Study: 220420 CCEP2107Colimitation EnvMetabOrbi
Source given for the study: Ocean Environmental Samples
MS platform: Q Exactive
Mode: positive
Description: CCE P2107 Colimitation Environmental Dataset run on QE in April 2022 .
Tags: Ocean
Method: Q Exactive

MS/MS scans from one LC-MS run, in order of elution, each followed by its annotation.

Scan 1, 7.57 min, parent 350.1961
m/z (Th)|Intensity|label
350.1986|214|precursor
333.2056|129|
333.1696|977|C19H25O5+
333.1325|120|
332.1919|120|
315.1956|208|
315.1592|999|C19H23O4+
315.1230|148|
301.1436|86|C18H21O4+
297.1851|110|
297.1487|208|C19H21O3+
287.1641|551|C18H23O3+
287.1283|96|C17H19O4+
273.1487|109|C17H21O3+
271.1695|89|C18H23O2+
269.1539|411|C18H21O2+
255.1379|145|C17H19O2+
241.1588|179|C17H21O+
227.1435|117|C16H19O+
203.1068|117|C13H15O2+
191.1065|88|C12H15O2+
187.1117|88|C13H15O+
171.1169|96|C13H15+
159.1169|102|C12H15+
157.1015|113|C12H13+
145.1013|86|
135.0804|91|C9H11O+
119.0856|91|C9H11+
Interpretation: C19H28NO5+; most likely C19H24O5 as [M+NH4]+. No structure assigned.

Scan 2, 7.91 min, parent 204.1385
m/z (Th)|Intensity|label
204.1383|278|precursor
187.1118|255|C13H15O+
169.1010|43|C13H13+
159.1170|216|C12H15+
157.1012|64|C12H13+
145.1013|282|
143.0858|46|C11H11+
105.0700|999|C8H9+
99.0679|136|
Interpretation: The ion is C13H18NO+.

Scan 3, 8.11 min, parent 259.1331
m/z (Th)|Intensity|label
259.1327|501|precursor
241.1224|652|C16H17O2+
217.1223|144|C14H17O2+
213.1275|859|C15H17O+
201.0910|56|C13H13O2+
199.1118|999|C14H15O+
199.0750|155|C13H11O2+
198.1041|116|C14H14O+•
184.0884|110|C13H12O+•
183.0809|87|C13H11O+
181.1013|92|C14H13+
171.1168|162|C13H15+
171.0806|534|C12H11O+
170.0727|115|C12H10O+•
166.0782|55|
161.0964|65|C11H13O+
159.0803|61|C11H11O+
157.1014|118|C12H13+
156.0936|77|
149.0964|88|C10H13O+
143.0855|112|C11H11+
139.0756|75|C8H11O2+
133.0648|187|C9H9O+
119.0854|62|C9H11+
107.0857|129|C8H11+
105.0699|54|C8H9+
83.0493|57|C5H7O+
81.0337|64|C5H5O+
Interpretation: The ion is C16H19O3+.

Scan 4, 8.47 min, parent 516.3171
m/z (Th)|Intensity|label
481.2830|95|
467.2665|93|
463.2709|188|
449.2546|473|C25H37O7+
431.2435|933|C25H35O6+
413.2327|999|C25H33O5+
395.2226|335|
389.2336|149|C23H33O5+
385.2377|343|C24H33O4+
377.2133|91|
371.2229|124|C23H31O4+
367.2276|157|C24H31O3+
159.1168|86|C12H15+
145.1012|97|
135.0806|155|C9H11O+
133.1011|89|C10H13+
131.0856|77|C10H11+
123.0805|103|C8H11O+
121.1014|91|C9H13+
121.0650|80|C8H9O+
119.0857|109|C9H11+
109.1017|92|C8H13+
109.0649|74|C7H9O+
107.0856|136|C8H11+
105.0701|86|C8H9+
95.0855|77|C7H11+
95.0491|91|C6H7O+
81.0702|95|C6H9+
Interpretation: C26H46NO9+; most likely C26H42O9 as [M+NH4]+. No structure assigned.

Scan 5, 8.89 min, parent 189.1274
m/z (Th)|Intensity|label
189.1275|999|precursor
174.1041|135|C12H14O+•
171.1169|37|C13H15+
171.0806|9|
161.1326|26|C12H17+
161.0962|57|C11H13O+
160.0886|21|C11H12O+•
159.0809|21|C11H11O+
156.0937|16|C12H12+•
147.1170|46|C11H15+
147.0807|63|C10H11O+
145.1013|14|
143.0857|19|C11H11+
135.0807|18|C9H11O+
133.1012|25|C10H13+
133.0649|8|C9H9O+
131.0857|19|C10H11+
129.0701|8|C10H9+
121.0652|6|C8H9O+
119.0857|48|C9H11+
107.0859|6|C8H11+
105.0701|18|C8H9+
93.0698|9|C7H9+
91.0543|10|C7H7+
83.0493|6|C5H7O+
79.0546|6|C6H7+
Interpretation: The ion is C13H17O+.

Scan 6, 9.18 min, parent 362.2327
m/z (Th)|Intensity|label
345.2071|86|C21H29O4+
345.1697|95|
327.1962|62|C21H27O3+
327.1598|114|
313.1803|43|C20H25O3+
299.1647|75|C19H23O3+
210.1135|45|C11H16NO3+
192.1018|82|C11H14NO2+
155.1068|999|C9H15O2+
137.0964|61|C9H13O+
119.0857|41|C9H11+
113.0962|258|C7H13O+
111.0807|53|C7H11O+
107.0858|45|C8H11+
105.0701|41|C8H9+
97.0649|176|C6H9O+
95.0856|117|C7H11+
Interpretation: The ion is C21H32NO4+.

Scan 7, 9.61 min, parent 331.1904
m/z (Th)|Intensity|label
331.1902|999|precursor
313.1794|561|C20H25O3+
299.1646|144|
295.1705|141|C20H23O2+
285.1849|226|C19H25O2+
271.1691|238|C18H23O2+
267.1742|134|C19H23O+
197.1326|149|C15H17+
187.1483|141|
175.1118|224|C12H15O+
171.1169|154|C13H15+
159.1170|149|C12H15+
157.1013|181|C12H13+
151.1118|191|C10H15O+
145.1012|193|
135.0805|137|C9H11O+
133.1012|177|C10H13+
131.0855|144|C10H11+
123.1168|160|
121.1011|170|C9H13+
119.0856|184|C9H11+
109.1013|225|C8H13+
107.0857|255|C8H11+
105.0700|158|C8H9+
101.0598|149|
95.0856|193|C7H11+
93.0700|151|C7H9+
81.0701|230|C6H9+
Interpretation: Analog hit: 3,8,12,16-tetramethyl-7,18-dioxatricyclo[13.3.0.06,8]octadeca-2,11,15-trien-17-one | CC1=CCCC2(C)OC2CCC(C)=CC2OC(=O)C(C)=C2CC1 | [M+H]+ | delta +13.9793 | +O -H2. 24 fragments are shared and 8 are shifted. Likely C20H26O4, observed as [M+H]+. Treat the relationship as a lead only.

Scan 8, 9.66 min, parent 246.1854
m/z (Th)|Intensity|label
246.1857|315|precursor
229.2068|62|
229.1590|242|C16H21O+
211.1486|102|C16H19+
201.1639|98|C15H21+
187.1483|52|C14H19+
169.1011|75|C13H13+
145.1013|132|
131.0858|65|C10H11+
119.0856|480|C9H11+
109.1013|229|C8H13+
105.0700|999|C8H9+
95.0856|145|C7H11+
Interpretation: The ion is C16H24NO+.

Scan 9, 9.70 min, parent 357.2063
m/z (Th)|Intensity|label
357.2056|999|precursor
339.1956|255|C22H27O3+
325.2128|340|
311.2008|145|C21H27O2+
297.1851|116|C20H25O2+
255.1693|112|
207.1383|138|C13H19O2+
189.1276|217|C13H17O+
173.0968|112|C12H13O+
159.1172|116|C12H15+
159.0811|111|C11H11O+
157.1017|126|C12H13+
151.0755|568|C9H11O2+
149.0965|158|C10H13O+
145.1014|138|
135.0806|117|C9H11O+
133.1014|158|C10H13+
131.0856|115|C10H11+
123.0806|145|C8H11O+
121.1012|153|C9H13+
119.0856|149|C9H11+
109.1012|149|C8H13+
109.0650|117|C7H9O+
107.0856|196|C8H11+
105.0701|158|C8H9+
95.0857|190|C7H11+
93.0700|174|C7H9+
81.0701|169|C6H9+
Interpretation: The ion is C22H29O4+.

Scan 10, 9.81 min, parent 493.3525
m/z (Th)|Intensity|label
475.3430|198|C29H47O5+
241.1435|811|C13H21O4+
223.1322|370|C13H19O3+
177.1273|304|C12H17O+
173.1325|214|C13H17+
161.1324|203|C12H17+
159.1172|420|C12H15+
153.0916|213|C9H13O2+
147.1169|218|C11H15+
145.1012|294|
135.1170|300|C10H15+
135.0806|211|C9H11O+
133.1012|294|C10H13+
127.1118|262|C8H15O+
125.0963|239|C8H13O+
123.1169|403|C9H15+
121.1012|413|C9H13+
119.0855|360|C9H11+
113.0962|330|C7H13O+
109.1013|999|C8H13+
109.0648|198|C7H9O+
107.0856|487|C8H11+
105.0700|224|C8H9+
97.0649|224|C6H9O+
95.0856|526|C7H11+
95.0494|210|C6H7O+
93.0699|372|C7H9+
81.0701|522|C6H9+
Interpretation: The ion is C29H49O6+.

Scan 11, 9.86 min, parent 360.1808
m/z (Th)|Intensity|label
343.1905|146|
325.1840|129|
297.1849|142|
283.1911|690|
223.1694|860|C14H23O2+
205.1588|558|C14H21O+
187.1482|999|C14H19+
167.1069|125|C10H15O2+
163.1483|294|C12H19+
161.1326|146|C12H17+
159.1169|136|C12H15+
149.0962|198|C10H13O+
145.1012|284|
141.0913|136|C8H13O2+
135.0804|115|C9H11O+
133.1012|133|C10H13+
131.0857|231|C10H11+
123.1169|151|C9H15+
123.0804|134|C8H11O+
121.1013|287|C9H13+
119.0856|149|C9H11+
109.1013|706|C8H13+
109.0649|100|C7H9O+
107.0856|275|C8H11+
105.0700|119|C8H9+
95.0856|796|C7H11+
93.0700|187|C7H9+
81.0701|434|C6H9+
Interpretation: The ion is C20H26NO5+.

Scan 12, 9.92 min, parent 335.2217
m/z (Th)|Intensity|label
335.2222|999|precursor
317.2112|737|C20H29O3+
299.2005|505|C20H27O2+
257.1902|504|C18H25O+
239.1795|454|C18H23+
215.1433|227|C15H19O+
171.1171|257|C13H15+
167.1067|383|C10H15O2+
161.1326|270|C12H17+
161.0963|244|C11H13O+
159.1170|319|C12H15+
151.1119|278|C10H15O+
149.0962|359|C10H13O+
147.1168|257|C11H15+
145.1012|349|
135.0804|307|C9H11O+
133.1013|370|C10H13+
131.0855|231|C10H11+
123.1168|228|C9H15+
121.1013|523|C9H13+
119.0857|443|C9H11+
109.1014|454|C8H13+
109.0649|241|C7H9O+
107.0856|583|C8H11+
105.0700|290|C8H9+
95.0855|448|C7H11+
93.0700|379|C7H9+
81.0701|438|C6H9+
Interpretation: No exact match. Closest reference: FA 18:2;O3 ([M+H-2H2O]+ 293.2111), shifted by +42.0106 (+C2H2O). (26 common, 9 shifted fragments) That gives C20H31O4+. The link is tentative.

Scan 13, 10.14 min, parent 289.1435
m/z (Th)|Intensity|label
289.1460|612|precursor
271.2057|386|
271.1702|704|
257.1547|618|
229.1583|524|
229.1229|722|C15H17O2+
211.1485|346|C16H19+
205.1226|319|C13H17O2+
201.1276|494|C14H17O+
187.1121|380|C13H15O+
173.1328|471|C13H17+
173.0967|554|C12H13O+
163.0757|372|C10H11O2+
159.1174|390|C12H15+
157.1014|332|C12H13+
151.0754|302|C9H11O2+
149.0599|368|C9H9O2+
145.1012|560|
133.1013|397|C10H13+
123.1169|303|C9H15+
121.1013|999|C9H13+
119.0854|434|C9H11+
109.1014|387|C8H13+
107.0855|483|C8H11+
105.0699|307|C8H9+
95.0856|456|C7H11+
85.0650|421|C5H9O+
81.0701|321|C6H9+
Interpretation: The ion is C17H21O4+.

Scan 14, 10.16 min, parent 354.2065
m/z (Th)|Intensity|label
354.2076|999|precursor
337.1803|54|C22H25O3+
336.1964|540|C22H26NO2+
319.2280|52|
318.2401|70|
308.2018|97|C21H26NO+
304.2353|51|
294.1511|50|
290.1915|65|C21H24N+
281.1180|68|C18H17O3+
266.1184|61|C17H16NO2+
254.1181|44|C16H16NO2+
235.1695|150|C15H23O2+
159.1172|51|C12H15+
149.0963|43|C10H13O+
147.1167|53|C11H15+
145.1013|44|
137.0960|43|C9H13O+
135.0806|44|C9H11O+
133.1015|64|C10H13+
123.0805|48|C8H11O+
121.1014|75|C9H13+
119.0856|83|C9H11+
109.1013|94|C8H13+
107.0857|97|C8H11+
95.0857|101|C7H11+
93.0699|56|C7H9+
81.0701|96|C6H9+
Interpretation: The ion is C22H28NO3+.

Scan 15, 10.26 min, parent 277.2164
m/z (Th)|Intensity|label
277.2162|420|precursor
259.2057|492|C18H27O+
259.1700|138|
245.1540|214|
217.1589|649|C15H21O+
203.1432|158|C14H19O+
199.1481|120|C15H19+
161.0963|151|C11H13O+
159.1170|110|C12H15+
157.1013|126|
151.1119|467|C10H15O+
149.0965|103|C10H13O+
147.1169|313|C11H15+
145.1013|117|
139.1118|365|C9H15O+
133.1013|160|C10H13+
123.1168|354|C9H15+
123.0802|102|C8H11O+
121.1012|999|C9H13+
119.0858|180|C9H11+
109.1011|155|C8H13+
107.0855|171|C8H11+
105.0700|185|C8H9+
97.0649|121|C6H9O+
95.0855|255|C7H11+
93.0698|117|C7H9+
83.0494|106|C5H7O+
81.0702|148|C6H9+
Interpretation: The ion is C18H29O2+.

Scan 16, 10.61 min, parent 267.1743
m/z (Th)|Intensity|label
267.1744|999|precursor
252.1501|31|C18H20O+•
252.0076|32|
249.1640|78|C19H21+
239.1801|23|C18H23+
235.1704|23|
234.1390|22|
225.1273|116|C16H17O+
221.1341|25|
211.1120|265|C15H15O+
209.1329|39|C16H17+
201.1286|20|
193.1011|73|C15H13+
183.1165|50|C14H15+
171.1161|22|C13H15+
169.1011|110|C13H13+
166.9372|20|
147.0804|22|C10H11O+
145.1007|26|
135.1167|29|C10H15+
133.1016|22|C10H13+
121.1012|30|C9H13+
119.0851|21|C9H11+
109.1012|51|C8H13+
105.0699|28|C8H9+
98.9841|53|
95.0857|38|C7H11+
81.9728|18|
Interpretation: The ion is C19H23O+.

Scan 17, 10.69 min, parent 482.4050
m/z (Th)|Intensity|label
465.3790|323|C25H53O7+
283.1752|273|C12H27O7+
239.1492|41|C10H23O6+
177.1123|196|
133.0860|647|
97.1013|40|C7H13+
89.0598|999|
85.1014|292|C6H13+
Interpretation: C25H56NO7+; most likely C25H52O7 as [M+NH4]+. No structure assigned. Likely class: Organooxygen compounds.
Possible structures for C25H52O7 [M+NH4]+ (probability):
CCCCCCCCCCCCCOCCOCCOCCOCCOCCOCCO 0.30
CC(C)CCCCCCCCCCOCCOCCOCCOCCOCCOCCO 0.09
other 0.61

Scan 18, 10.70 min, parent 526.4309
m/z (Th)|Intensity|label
509.4062|220|C27H57O8+
327.2018|167|C14H31O8+
315.2887|63|
271.2632|42|C17H35O2+
221.1381|43|
177.1125|192|
133.0860|732|
119.0855|44|C9H11+
117.0909|41|C6H13O2+
111.1168|44|C8H15+
89.0598|999|
85.1013|247|C6H13+
Interpretation: C27H60NO8+; most likely C27H56O8 as [M+NH4]+. No structure assigned. Likely class: Organooxygen compounds.
Possible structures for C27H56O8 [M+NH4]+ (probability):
CCCCCCCCCCCCCOCCOCCOCCOCCOCCOCCOCCO 0.19
CCCCCCCCCCCC(C)OCCOCCOCCOCCOCCOCCOCCO (in silico) 0.10
other 0.71

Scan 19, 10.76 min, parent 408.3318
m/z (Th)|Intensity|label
251.0469|79|
209.1021|641|C8H17O6+
191.0915|316|C8H15O5+
163.0966|999|C7H15O4+
150.0267|54|
149.0235|106|
133.0858|45|
107.0702|58|C4H11O3+
103.0754|139|C5H11O2+
103.0390|461|C4H7O3+
89.0598|184|
87.0442|569|C4H7O2+
77.0600|88|C3H9O2+
Interpretation: C21H46NO6+; most likely C21H42O6 as [M+NH4]+. No structure assigned.
Possible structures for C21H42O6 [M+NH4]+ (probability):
2-[2-[2-(2-tridecoxyethoxy)ethoxy]ethoxy]acetic acid, CCCCCCCCCCCCCOCCOCCOCCOCC(=O)O 0.30
other 0.70

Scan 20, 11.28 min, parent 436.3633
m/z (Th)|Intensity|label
223.1179|402|C9H19O6+
163.0966|115|C7H15O4+
117.0547|999|C5H9O3+
89.0599|64|
87.0443|63|C4H7O2+
Interpretation: C23H50NO6+; most likely C23H46O6 as [M+NH4]+. No structure assigned.
Possible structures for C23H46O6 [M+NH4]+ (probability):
CCCCCCCCCCCCCCOCCOCCOCCOCC(=O)OC (in silico) 0.20
other 0.80

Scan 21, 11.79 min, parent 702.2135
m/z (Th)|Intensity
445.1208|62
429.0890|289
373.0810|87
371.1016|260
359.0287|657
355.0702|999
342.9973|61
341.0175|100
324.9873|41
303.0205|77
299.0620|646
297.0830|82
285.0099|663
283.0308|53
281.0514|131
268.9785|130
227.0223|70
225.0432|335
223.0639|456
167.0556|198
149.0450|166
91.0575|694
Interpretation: Not annotated.

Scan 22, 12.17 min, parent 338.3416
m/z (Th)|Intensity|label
338.3415|999|precursor
321.3160|487|C22H41O+
314.8615|85|
314.8275|66|
303.3047|320|C22H39+
232.0371|57|
163.1486|115|C12H19+
149.1325|176|C11H17+
139.1112|78|C9H15O+
135.1172|276|C10H15+
128.1073|108|C7H14NO+
125.0960|99|C8H13O+
123.1167|144|C9H15+
121.1013|195|C9H13+
114.0913|127|C6H12NO+
111.1168|160|C8H15+
111.0805|107|C7H11O+
109.1013|212|C8H13+
107.0854|134|C8H11+
102.8941|59|
100.0755|111|C5H10NO+
97.1013|449|C7H13+
97.0648|175|C6H9O+
95.0857|317|C7H11+
93.0700|171|C7H9+
85.1012|104|C6H13+
83.0858|339|C6H11+
81.0702|296|C6H9+
Interpretation: [M+H]+ of FA 22:1 amide, C22H43NO.
